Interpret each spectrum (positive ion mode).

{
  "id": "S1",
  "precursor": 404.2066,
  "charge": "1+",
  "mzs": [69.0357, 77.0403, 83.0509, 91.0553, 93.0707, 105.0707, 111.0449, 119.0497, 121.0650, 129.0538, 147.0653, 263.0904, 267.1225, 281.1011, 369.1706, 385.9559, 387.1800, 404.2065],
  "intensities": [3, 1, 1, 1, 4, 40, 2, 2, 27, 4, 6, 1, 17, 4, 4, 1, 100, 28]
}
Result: C22H30NO6+; most likely C22H26O6 as [M+NH4]+. No structure assigned. Retention time: 0.6 min.
Ranked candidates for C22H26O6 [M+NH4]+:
  Cc1ccc(C2OC3COC(c4ccc(C)cc4)OC3C(C(O)CO)O2)cc1 0.47
  Cc1cccc(C2OC3COC(c4cccc(C)c4)OC3C(C(O)CO)O2)c1 0.06
  Cc1ccccc1C1OC2COC(c3ccccc3C)OC2C(C(O)CO)O1 0.05
  Cc1ccc(C2OCC(C3OC(c4ccc(C)cc4)OC3C(O)CO)O2)cc1 0.04
  something else 0.38
Peaks:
  404.2065 C22H30NO6+ precursor
  387.1800 C22H27O6+ loss of NH3
  369.1706 C22H25O5+ loss of H2O + NH3
  267.1225 C14H19O5+ loss of C8H11NO
  147.0653 C6H11O4+
  129.0538 C6H9O3+
  121.0650 C8H9O+
  105.0707 C8H9+
  93.0707 C7H9+

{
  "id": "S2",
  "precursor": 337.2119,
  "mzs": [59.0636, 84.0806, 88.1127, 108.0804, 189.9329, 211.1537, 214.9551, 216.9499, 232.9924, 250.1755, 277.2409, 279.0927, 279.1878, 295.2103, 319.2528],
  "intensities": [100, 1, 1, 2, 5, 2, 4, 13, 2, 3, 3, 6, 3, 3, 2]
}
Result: Not annotated. Retention time: 1.1 min.

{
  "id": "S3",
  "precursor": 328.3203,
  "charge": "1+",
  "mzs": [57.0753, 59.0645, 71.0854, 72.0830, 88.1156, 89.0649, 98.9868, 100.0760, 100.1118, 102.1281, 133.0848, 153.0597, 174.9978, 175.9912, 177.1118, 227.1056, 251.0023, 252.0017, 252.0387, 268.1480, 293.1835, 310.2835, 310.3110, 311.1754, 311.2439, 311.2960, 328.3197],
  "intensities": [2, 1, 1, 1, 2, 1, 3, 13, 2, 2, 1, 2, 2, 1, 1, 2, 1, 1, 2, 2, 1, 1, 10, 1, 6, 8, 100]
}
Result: Composition C20H42NO2+; not identified further. Retention time: 2.6 min.
Peaks:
  328.3197 C20H42NO2+ precursor
  311.2960 C20H39O2+ loss of NH3
  310.3110 C20H40NO+ loss of H2O
  102.1281 C6H16N+
  100.1118 C6H14N+
  100.0760 C5H10NO+
  71.0854 C5H11+

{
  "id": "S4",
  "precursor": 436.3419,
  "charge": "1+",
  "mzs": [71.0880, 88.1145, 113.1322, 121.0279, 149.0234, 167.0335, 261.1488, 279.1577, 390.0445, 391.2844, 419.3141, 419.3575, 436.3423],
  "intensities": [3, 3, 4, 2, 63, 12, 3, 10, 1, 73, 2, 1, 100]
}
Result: C26H46NO4+; most likely C26H42O4 as [M+NH4]+. No structure assigned. Likely class: Benzene and substituted derivatives. Retention time: 3.3 min.
Peaks:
  436.3423 C26H46NO4+ precursor
  391.2844 C24H39O4+ loss of C2H7N
  279.1577 C16H23O4+ loss of C10H23N
  167.0335 C8H7O4+
  149.0234 C8H5O3+
  113.1322 C8H17+

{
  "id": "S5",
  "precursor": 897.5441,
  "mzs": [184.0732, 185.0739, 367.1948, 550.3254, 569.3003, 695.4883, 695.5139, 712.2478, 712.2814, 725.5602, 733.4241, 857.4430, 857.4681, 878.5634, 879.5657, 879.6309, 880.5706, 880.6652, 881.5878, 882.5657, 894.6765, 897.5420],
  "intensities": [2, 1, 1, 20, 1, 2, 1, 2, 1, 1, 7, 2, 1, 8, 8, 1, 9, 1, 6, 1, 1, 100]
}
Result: No annotation. Retention time: 5.6 min.

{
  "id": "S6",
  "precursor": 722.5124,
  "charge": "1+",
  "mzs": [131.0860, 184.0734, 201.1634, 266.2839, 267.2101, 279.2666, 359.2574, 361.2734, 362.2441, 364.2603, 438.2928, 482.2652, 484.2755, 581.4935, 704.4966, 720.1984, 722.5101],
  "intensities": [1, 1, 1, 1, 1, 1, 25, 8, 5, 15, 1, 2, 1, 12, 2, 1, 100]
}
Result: C41H73NO7P+; most likely C41H72NO7P as [M+H]+. No structure assigned. Likely class: Glycerophospholipids. Retention time: 6.2 min.
Peaks:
  722.5101 C41H73NO7P+ precursor
  581.4935 C39H65O3+ loss of C2H8NO4P
  482.2652 C25H41NO6P+
  364.2603 C18H39NO4P+
  362.2441 C18H37NO4P+
  361.2734 C23H37O3+
  359.2574 C23H35O3+
  279.2666 C19H35O+
  266.2839 C18H36N+
  184.0734 C5H15NO4P+

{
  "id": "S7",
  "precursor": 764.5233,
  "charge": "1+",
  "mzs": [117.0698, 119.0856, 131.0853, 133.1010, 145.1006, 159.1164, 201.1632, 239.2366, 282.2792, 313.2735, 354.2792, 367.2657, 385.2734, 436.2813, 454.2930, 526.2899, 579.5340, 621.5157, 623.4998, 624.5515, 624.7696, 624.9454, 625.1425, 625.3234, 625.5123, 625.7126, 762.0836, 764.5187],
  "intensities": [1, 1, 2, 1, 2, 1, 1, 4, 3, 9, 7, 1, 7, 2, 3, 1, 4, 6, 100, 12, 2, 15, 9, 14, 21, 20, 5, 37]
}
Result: PE 38:6, C43H74NO8P, [M+H]+; phosphatidylethanolamine by its class-specific fragments. Retention time: 6.2 min.
Peaks:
  764.5187 C43H75NO8P+ precursor
  579.5340 C37H71O4+ loss of C6H4NO4P
  313.2735 C19H37O3+
  239.2366 C16H31O+

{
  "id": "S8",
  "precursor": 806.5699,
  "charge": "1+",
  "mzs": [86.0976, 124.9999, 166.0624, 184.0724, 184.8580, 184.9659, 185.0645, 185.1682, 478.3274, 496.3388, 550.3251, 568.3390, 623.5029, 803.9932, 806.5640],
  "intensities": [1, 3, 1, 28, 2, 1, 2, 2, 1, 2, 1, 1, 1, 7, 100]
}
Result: phosphatidylcholine; PC 38:6; C46H80NO8P; [M+H]+. Retention time: 6.2 min.
Peaks:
  806.5640 C46H81NO8P+ precursor
  184.0724 C5H15NO4P+
  124.9999 C2H6O4P+
  86.0976 C5H12N+

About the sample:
Sample origin: Mus musculus
Health: control
Material: retina
Enos background: +/+
Genotype: db/m
Project: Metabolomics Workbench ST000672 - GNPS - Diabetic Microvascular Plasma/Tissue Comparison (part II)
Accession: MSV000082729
